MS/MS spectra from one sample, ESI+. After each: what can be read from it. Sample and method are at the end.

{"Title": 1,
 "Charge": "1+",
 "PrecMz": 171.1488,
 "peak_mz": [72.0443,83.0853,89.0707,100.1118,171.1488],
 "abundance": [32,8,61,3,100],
 "ann": ["C3H6NO+ (loss of C6H13N)","C6H11+ (loss of C3H8N2O)","C3H9N2O+ (loss of C6H10)","C6H14N+ (loss of C3H5NO)","C9H19N2O+ precursor"]}
Assignment: Likely formula C9H18N2O ([M+H]+, ion C9H19N2O+). Estimated probability 0.90. Eluted at 10.8 min.
Ranked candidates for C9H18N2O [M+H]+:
- 3-Cyclohexyl-1,1-dimethylurea, CN(C)C(=O)NC1CCCCC1: 0.28
- not listed: 0.72

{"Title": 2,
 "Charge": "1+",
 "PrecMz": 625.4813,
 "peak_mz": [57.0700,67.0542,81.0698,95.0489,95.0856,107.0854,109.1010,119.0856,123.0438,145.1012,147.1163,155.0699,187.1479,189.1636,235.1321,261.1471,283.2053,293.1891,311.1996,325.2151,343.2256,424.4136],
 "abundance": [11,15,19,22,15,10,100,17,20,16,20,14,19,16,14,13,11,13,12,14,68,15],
 "ann": ["C4H9+","C5H7+","C6H9+","C6H7O+","C7H11+","C8H11+","C8H13+","C9H11+","C7H7O2+","C11H13+","C11H15+","C8H11O3+","C14H19+","C14H21+","C14H19O3+","C16H21O3+","C20H27O+","C21H25O+","C21H27O2+","C22H29O2+","C22H31O3+",""]}
Assignment: Composition C40H65O5+; not identified further. Estimated probability 0.93. Eluted at 10.8 min.

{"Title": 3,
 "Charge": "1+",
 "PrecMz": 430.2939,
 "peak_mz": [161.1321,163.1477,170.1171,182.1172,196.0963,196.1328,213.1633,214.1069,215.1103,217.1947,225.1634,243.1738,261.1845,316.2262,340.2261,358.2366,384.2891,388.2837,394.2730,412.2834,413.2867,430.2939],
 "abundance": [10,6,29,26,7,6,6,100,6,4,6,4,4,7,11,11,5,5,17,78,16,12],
 "ann": ["C12H17+","C12H19+","C9H16NO2+ from *c1c(O)c(C(C)CC)n(C)c1O","C10H16NO2+","C10H14NO3+ from *C(=O)c1c(O)c(C(C)CC)n(C)c1O","C11H18NO2+","C16H21+","C10H16NO4+","","C16H25+","C17H21+","C17H23O+ (loss of C9H17NO3)","C17H25O2+ from *C(=O)C1C2C(C)CC(C)CC2C=CC1C1(C)OC1C","C20H30NO2+ (loss of C6H10O2)","C22H30NO2+ (loss of C4H10O2)","C22H32NO3+ from *C1C=CC2CC(C)CC(C)C2C1C(=O)c1c(O)c(C(C)CC)n(C)c1O","C25H38NO2+ (loss of CH2O2)","C24H38NO3+ (loss of C2H2O)","C26H36NO2+ (loss of 2 H2O)","C26H38NO3+ (loss of H2O)","","C26H40NO4+ precursor"]}
Assignment: [M+H]+ of C26H39NO4; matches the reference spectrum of Oc1c(C(=O)C2C3C(C)CC(C)CC3C=CC2C2(C)OC2C)c(O)c(C(C)CC)n1C. Eluted at 10.8 min.

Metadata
Source: Alternaria
MS platform: Q Exactive
Extract: ethyl acetate
Time: 3 weeks
Material: fungal culture extract
Method: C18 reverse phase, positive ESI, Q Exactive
Data set: Chemical and Genetic Fungal Diversity
